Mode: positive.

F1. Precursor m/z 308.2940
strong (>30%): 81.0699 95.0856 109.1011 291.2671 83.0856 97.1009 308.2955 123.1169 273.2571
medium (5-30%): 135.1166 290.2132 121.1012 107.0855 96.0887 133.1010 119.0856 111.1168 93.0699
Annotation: Composition C20H38NO+; not identified further. It comes off at 327 s.
Assigned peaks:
308.2955: C20H38NO+ (precursor)
291.2671: C20H35O+
273.2571: C20H33+
135.1166: C10H15+
133.1010: C10H13+
123.1169: C9H15+
121.1012: C9H13+
119.0856: C9H11+
111.1168: C8H15+
109.1011: C8H13+
107.0855: C8H11+
97.1009: C7H13+
95.0856: C7H11+
93.0699: C7H9+
83.0856: C6H11+
81.0699: C6H9+

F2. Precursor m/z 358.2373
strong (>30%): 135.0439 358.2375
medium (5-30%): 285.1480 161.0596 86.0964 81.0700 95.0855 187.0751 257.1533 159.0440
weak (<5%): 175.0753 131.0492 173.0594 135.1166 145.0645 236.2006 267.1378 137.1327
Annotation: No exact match. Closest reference: guineensine, CC(C)CNC(=O)C=CC=CCCCCCCC=Cc1ccc2c(c1)OCO2 ([M+H]+ 384.2533), shifted by -26.0157 (-C2H2). Formula C22H31NO3, [M+H]+. Suggests C2H2 fewer. The scaffold is a hypothesis. It comes off at 334 s.
Assigned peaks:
358.2375: C22H32NO3+ (precursor)
285.1480: C18H21O3+
257.1533: C17H21O2+
187.0751: C12H11O2+
175.0753: C11H11O2+
173.0594: C11H9O2+
161.0596: C10H9O2+
159.0440: C10H7O2+
135.0439: C8H7O2+
131.0492: C9H7O+
95.0855: C7H11+
86.0964: C5H12N+
81.0700: C6H9+

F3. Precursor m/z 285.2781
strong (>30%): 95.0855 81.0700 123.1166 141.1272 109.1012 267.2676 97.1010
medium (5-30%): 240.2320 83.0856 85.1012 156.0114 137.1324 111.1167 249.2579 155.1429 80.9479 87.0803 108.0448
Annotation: Composition C18H37O2+; not identified further. It comes off at 364 s.
Assigned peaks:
267.2676: C18H35O+
249.2579: C18H33+
155.1429: C10H19O+
141.1272: C9H17O+
137.1324: C10H17+
123.1166: C9H15+
111.1167: C8H15+
109.1012: C8H13+
97.1010: C7H13+
95.0855: C7H11+
87.0803: C5H11O+
85.1012: C6H13+
83.0856: C6H11+
81.0700: C6H9+

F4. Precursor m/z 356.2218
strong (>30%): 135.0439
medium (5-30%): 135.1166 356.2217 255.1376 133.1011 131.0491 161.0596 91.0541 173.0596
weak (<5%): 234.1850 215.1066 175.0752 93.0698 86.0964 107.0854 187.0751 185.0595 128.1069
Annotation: Composition C22H30NO3+; not identified further. Likely class: Benzodioxoles. It comes off at 326 s.
Assigned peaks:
356.2217: C22H30NO3+ (precursor)
255.1376: C17H19O2+
234.1850: C15H24NO+
215.1066: C14H15O2+
175.0752: C11H11O2+
173.0596: C11H9O2+
161.0596: C10H9O2+
135.1166: C10H15+
135.0439: C8H7O2+
133.1011: C10H13+
131.0491: C9H7O+
93.0698: C7H9+
91.0541: C7H7+
86.0964: C5H12N+

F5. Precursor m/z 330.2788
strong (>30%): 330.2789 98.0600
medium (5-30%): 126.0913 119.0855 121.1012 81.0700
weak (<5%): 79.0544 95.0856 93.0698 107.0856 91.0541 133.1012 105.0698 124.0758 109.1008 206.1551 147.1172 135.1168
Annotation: Composition C22H36NO+; not identified further. It comes off at 389 s.
Assigned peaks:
330.2789: C22H36NO+ (precursor)
133.1012: C10H13+
126.0913: C7H12NO+
121.1012: C9H13+
119.0855: C9H11+
107.0856: C8H11+
105.0698: C8H9+
98.0600: C5H8NO+
95.0856: C7H11+
93.0698: C7H9+
91.0541: C7H7+
81.0700: C6H9+
79.0544: C6H7+

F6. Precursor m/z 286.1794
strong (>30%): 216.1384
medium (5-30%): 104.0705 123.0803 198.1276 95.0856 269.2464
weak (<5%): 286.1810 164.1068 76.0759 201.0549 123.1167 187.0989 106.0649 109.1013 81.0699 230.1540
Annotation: Ion formula probably C18H24NO2+. It comes off at 335 s.
Assigned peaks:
286.1810: C18H24NO2+ (precursor)
216.1384: C14H18NO+
198.1276: C14H16N+
123.0803: C8H11O+
104.0705: C4H10NO2+
95.0856: C7H11+

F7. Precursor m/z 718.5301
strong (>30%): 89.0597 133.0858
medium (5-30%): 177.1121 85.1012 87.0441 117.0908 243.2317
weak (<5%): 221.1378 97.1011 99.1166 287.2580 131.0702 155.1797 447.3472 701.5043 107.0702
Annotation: Ion C35H76NO13+, likely [M+NH4]+ of C35H72O13; structure open. It comes off at 324 s.
Assigned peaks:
243.2317: C15H31O2+
221.1378: C10H21O5+
177.1121: C8H17O4+
133.0858: C6H13O3+
117.0908: C6H13O2+
89.0597: C4H9O2+
87.0441: C4H7O2+
85.1012: C6H13+
Candidates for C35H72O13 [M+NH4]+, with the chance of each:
CCCCCCCCCCCOCCOCCOCCOCCOCCOCCOCCOCCOCCOCCOCCOCCO: 0.48
not listed: 0.52

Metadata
Organism or sample type: Homo sapiens
Acquired on: Q Exactive
Clinical group: no disease reported
Extract: methanol-water (1:1)
Method: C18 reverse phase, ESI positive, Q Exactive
Material: tooth powder
Study: phase2 1000 teeth
Accession: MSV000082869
